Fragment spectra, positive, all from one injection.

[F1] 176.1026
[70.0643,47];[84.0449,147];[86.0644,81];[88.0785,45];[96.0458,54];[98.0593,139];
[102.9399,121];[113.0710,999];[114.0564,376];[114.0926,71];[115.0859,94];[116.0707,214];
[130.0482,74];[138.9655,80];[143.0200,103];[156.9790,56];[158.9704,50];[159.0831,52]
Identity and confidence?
Likely formula C6H13N3O3 ([M+H]+, ion C6H14N3O3+). Class: Carboxylic acids and derivatives. RT 0.3 min.
Peaks: 70.0643: C4H8N+ loss of C2H6N2O3; 84.0449: C4H6NO+ loss of C2H8N2O2; 98.0593: C5H8NO+ loss of CH6N2O2; 113.0710: C5H9N2O+ loss of CH5NO2; 115.0859: C5H11N2O+ loss of CH3NO2; 116.0707: C5H10NO2+ loss of CH4N2O
Ranked candidates for C6H13N3O3 [M+H]+: Citrulline, NC(=O)NCCCC(N)C(=O)O, p=14%; other, p=86%

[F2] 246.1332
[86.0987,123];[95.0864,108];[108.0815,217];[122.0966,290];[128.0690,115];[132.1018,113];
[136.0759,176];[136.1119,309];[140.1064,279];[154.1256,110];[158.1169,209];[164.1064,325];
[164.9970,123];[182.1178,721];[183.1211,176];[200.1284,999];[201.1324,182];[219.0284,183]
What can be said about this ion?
Likely formula C11H19NO5 ([M+H]+, ion C11H20NO5+). RT 0.4 min.
Peaks: 95.0864: C7H11+ loss of C4H9NO5; 108.0815: C7H10N+ loss of C4H10O5; 122.0966: C8H12N+ loss of C3H8O5; 132.1018: C6H14NO2+ loss of C5H6O3; 136.0759: C8H10NO+ loss of C3H10O4; 136.1119: C9H14N+ loss of C2H6O5; 140.1064: C8H14NO+ loss of C3H6O4; 158.1169: C8H16NO2+ loss of C3H4O3; 164.1064: C10H14NO+ loss of CH6O4; 182.1178: C10H16NO2+ loss of CH2O2 + H2O; 200.1284: C10H18NO3+ loss of CH2O2
Ranked candidates for C11H19NO5 [M+H]+: CC(C)CC(C(=O)O)N1CC(O)CC1C(=O)O, p=41%; CC(=O)C(CCC(=O)O)NC(C(=O)O)C(C)C (in silico), p=3%; other, p=56%

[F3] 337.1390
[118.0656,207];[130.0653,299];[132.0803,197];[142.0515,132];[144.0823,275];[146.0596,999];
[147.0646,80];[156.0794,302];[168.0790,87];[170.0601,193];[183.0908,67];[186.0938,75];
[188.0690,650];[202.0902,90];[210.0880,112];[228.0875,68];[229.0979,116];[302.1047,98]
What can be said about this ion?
Likely formula C16H20N2O6 ([M+H]+, ion C16H21N2O6+). RT 0.9 min.
Peaks: 118.0656: C8H8N+; 130.0653: C9H8N+; 132.0803: C9H10N+; 142.0515: C9H6N2+•; 146.0596: C9H8NO+ loss of C7H13NO5; 170.0601: C11H8NO+ loss of C5H13NO5; 183.0908: C12H11N2+ loss of C4H10O6; 210.0880: C11H14O4+•
Ranked candidates for C16H20N2O6 [M+H]+: NC(Cc1cn(C2OCC(O)C(O)C2O)c2ccccc12)C(=O)O, p=11%; NC(Cc1cn(C2OC(CO)C(O)C2O)c2ccccc12)C(=O)O (in silico), p=9%; O=C(O)C1Cc2c([nH]c3ccccc23)C(C(O)C(O)C(O)CO)N1, p=8%; NC(Cc1c(C2OCC(O)C(O)C2O)[nH]c2ccccc12)C(=O)O, p=7%; other, p=65%

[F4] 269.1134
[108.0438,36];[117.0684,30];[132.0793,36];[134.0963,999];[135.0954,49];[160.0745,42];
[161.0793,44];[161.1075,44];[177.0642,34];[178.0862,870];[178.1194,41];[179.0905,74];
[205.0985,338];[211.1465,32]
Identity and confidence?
Likely formula C12H16N2O5 ([M+H]+, ion C12H17N2O5+). Class: Carboxylic acids and derivatives. RT 1.7 min.
Peaks: 134.0963: C9H12N+ loss of C3H5NO5; 160.0745: C10H10NO+ loss of C2H7NO4; 161.1075: C10H13N2+ loss of C2H4O5; 178.0862: C10H12NO2+ loss of C2H5NO3
Ranked candidates for C12H16N2O5 [M+H]+: NC(CCCCn1c(C=O)ccc1C(=O)O)C(=O)O (in silico), p=19%; other, p=81%

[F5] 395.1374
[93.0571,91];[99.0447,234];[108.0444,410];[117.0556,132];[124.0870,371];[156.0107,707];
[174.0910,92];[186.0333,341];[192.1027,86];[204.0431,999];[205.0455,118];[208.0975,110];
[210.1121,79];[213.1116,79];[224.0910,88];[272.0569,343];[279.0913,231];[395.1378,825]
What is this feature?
Likely formula C17H22N4O5S ([M+H]+, ion C17H23N4O5S+). RT 2.7 min.
Peaks: 99.0447: C5H7O2+; 108.0444: C6H6NO+; 124.0870: C6H10N3+; 156.0107: C6H6NO2S+; 174.0910: C11H12NO+; 204.0431: C6H10N3O3S+ loss of C11H13NO2; 208.0975: C11H14NO3+ loss of C6H9N3O2S; 210.1121: C11H16NO3+ loss of C6H7N3O2S; 213.1116: C11H17O4+ loss of C6H6N4OS; 224.0910: C11H14NO4+ loss of C6H9N3OS; 272.0569: C9H12N4O4S+•; 279.0913: C12H15N4O2S+ loss of C5H8O3; 395.1378: precursor
Ranked candidates for C17H22N4O5S [M+H]+: Cc1cc(C)nc(NS(=O)(=O)c2ccc(NC3CC(O)C(CO)O3)cc2)n1 (in silico), p=17%; other, p=83%

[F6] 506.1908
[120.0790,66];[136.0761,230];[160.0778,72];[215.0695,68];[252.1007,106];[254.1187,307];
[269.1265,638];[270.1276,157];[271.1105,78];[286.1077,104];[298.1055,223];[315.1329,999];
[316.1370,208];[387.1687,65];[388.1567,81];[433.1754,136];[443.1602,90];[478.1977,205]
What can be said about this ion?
Likely formula C27H27N3O7 ([M+H]+, ion C27H28N3O7+). Class: Carboxylic acids and derivatives. RT 2.7 min.
Peaks: 136.0761: C8H10NO+; 215.0695: C13H11O3+; 252.1007: C16H14NO2+; 269.1265: C13H19NO5+•; 271.1105: C20H15O+; 286.1077: C16H16NO4+; 298.1055: C14H18O7+•; 315.1329: C17H19N2O4+ loss of C10H9NO3; 387.1687: C24H23N2O3+ loss of C3H5NO4; 433.1754: C25H25N2O5+ loss of C2H3NO2; 443.1602: C26H23N2O5+ loss of CH5NO2; 478.1977: C26H28N3O6+ loss of CO
Ranked candidates for C27H27N3O7 [M+H]+: NC1Cc2ccc(O)c(c2)Oc2ccc(cc2)CC(C(=O)O)NC(=O)C(Cc2ccc(O)cc2)NC1=O (in silico), p=14%; NC1Cc2ccc(cc2)Oc2cc(ccc2O)CC(C(=O)O)N=C(O)C(Cc2ccc(O)cc2)N=C1O (in silico), p=3%; other, p=83%

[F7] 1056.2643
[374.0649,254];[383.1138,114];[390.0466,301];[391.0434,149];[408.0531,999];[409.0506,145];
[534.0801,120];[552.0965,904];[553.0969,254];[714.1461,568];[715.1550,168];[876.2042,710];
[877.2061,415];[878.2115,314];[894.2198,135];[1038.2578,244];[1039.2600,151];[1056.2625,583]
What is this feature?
Unassigned. RT 3.3 min.

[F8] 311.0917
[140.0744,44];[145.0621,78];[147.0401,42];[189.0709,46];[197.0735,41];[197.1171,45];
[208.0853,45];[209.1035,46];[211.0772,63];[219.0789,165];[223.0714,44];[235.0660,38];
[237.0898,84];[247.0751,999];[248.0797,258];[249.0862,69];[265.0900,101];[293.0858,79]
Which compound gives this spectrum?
The ion is C18H15O5+. RT 3.4 min.
Peaks: 237.0898: C16H13O2+ loss of C2H2O3; 247.0751: C17H11O2+ loss of CH2O2 + H2O

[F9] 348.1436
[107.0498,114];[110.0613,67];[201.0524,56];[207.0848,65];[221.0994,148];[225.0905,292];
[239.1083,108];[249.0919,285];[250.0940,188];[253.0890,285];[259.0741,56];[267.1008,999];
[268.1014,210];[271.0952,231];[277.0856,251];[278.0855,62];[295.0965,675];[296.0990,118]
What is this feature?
Likely formula C18H18O6 ([M+NH4]+, ion C18H22NO6+). RT 3.7 min.
Peaks: 107.0498: C7H7O+; 225.0905: C15H13O2+ loss of C3H9NO4; 259.0741: C18H11O2+ loss of H11NO4; 267.1008: C17H15O3+ loss of CH7NO3; 271.0952: C16H15O4+ loss of C2H7NO2; 277.0856: C18H13O3+ loss of H9NO3; 295.0965: C18H15O4+ loss of 2 H2O + NH3

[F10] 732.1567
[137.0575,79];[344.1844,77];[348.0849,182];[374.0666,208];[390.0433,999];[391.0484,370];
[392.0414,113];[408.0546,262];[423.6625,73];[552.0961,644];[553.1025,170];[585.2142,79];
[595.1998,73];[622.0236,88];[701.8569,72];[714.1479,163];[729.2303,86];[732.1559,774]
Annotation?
Ion C34H32BrFN7O6+; neutral C34H31BrFN7O6, RDBE 22; structure open. RT 3.8 min.
Peaks: 585.2142: C32H30FN4O6+ loss of C2H2BrN3; 595.1998: C33H28FN4O6+ loss of CH4BrN3; 714.1479: C34H30BrFN7O5+ loss of H2O; 732.1559: precursor

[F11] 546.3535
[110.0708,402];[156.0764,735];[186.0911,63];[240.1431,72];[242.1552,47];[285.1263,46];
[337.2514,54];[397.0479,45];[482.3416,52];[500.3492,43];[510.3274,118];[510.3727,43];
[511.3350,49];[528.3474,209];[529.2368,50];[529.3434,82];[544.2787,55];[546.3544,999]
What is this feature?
The ion is C30H48N3O6+. Class: Steroids and steroid derivatives. RT 3.9 min.
Peaks: 110.0708: C5H8N3+; 156.0764: C6H10N3O2+; 186.0911: C12H12NO+; 240.1431: C9H22NO6+; 285.1263: C21H17O+; 337.2514: C24H33O+; 500.3492: C29H46N3O4+ loss of CH2O2; 546.3544: precursor

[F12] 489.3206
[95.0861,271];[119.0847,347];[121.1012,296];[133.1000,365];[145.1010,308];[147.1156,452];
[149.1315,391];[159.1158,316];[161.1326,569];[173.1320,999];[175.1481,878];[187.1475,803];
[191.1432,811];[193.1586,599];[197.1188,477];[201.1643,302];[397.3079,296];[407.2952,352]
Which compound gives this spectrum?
Likely formula C29H44O6 ([M+H]+, ion C29H45O6+). RT 5.0 min.
Peaks: 95.0861: C7H11+; 119.0847: C9H11+; 121.1012: C9H13+; 145.1010: C11H13+; 149.1315: C11H17+; 159.1158: C12H15+; 161.1326: C12H17+; 173.1320: C13H17+; 175.1481: C13H19+; 187.1475: C14H19+; 191.1432: C13H19O+; 193.1586: C13H21O+; 201.1643: C15H21+; 407.2952: C28H39O2+ loss of CH6O4
Ranked candidates for C29H44O6 [M+H]+: CC1(C)CCC2(C(=O)O)CCC3=C(CCC4C3(C)CCC3C4(C)CC(O)C(O)C3(C)C(=O)O)C2C1, p=15%; other, p=85%

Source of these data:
Organism or sample type: Mus musculus
Instrument: impact
Study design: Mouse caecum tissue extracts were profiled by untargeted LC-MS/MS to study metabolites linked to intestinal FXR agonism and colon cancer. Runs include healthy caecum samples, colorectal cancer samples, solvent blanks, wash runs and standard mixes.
Material: caecum tissue
Health: healthy
Extract: methanol-water (1:1)
Method: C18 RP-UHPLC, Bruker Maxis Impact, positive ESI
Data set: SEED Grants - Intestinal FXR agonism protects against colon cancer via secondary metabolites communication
